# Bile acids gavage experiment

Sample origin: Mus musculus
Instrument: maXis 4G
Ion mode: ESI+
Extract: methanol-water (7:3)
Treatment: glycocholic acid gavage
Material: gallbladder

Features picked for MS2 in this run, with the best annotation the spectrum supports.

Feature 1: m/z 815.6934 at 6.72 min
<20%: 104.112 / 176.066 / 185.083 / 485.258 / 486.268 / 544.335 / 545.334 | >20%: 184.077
Likely formula C47H95N2O6P ([M+H]+, ion C47H96N2O6P+). Likely class: Sphingolipids. (p = 1.00)

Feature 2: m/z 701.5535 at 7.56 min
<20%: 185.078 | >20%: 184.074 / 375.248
Lipid: SM 34:2;O2 (C39H77N2O6P, [M+H]+). Only the total of carbons and double bonds is known.

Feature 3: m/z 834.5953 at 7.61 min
<20%: 126.060 / 175.033 / 207.997 / 233.929 / 237.227 / 238.226 / 651.543 / 778.614 [C46H85NO6P+ (loss of C2O2)] / 832.530 | >20%: 184.076
Lipid PC 40:6 (C48H84NO8P, [M+H]+); chains and positions are not fixed. (p = 1.00)
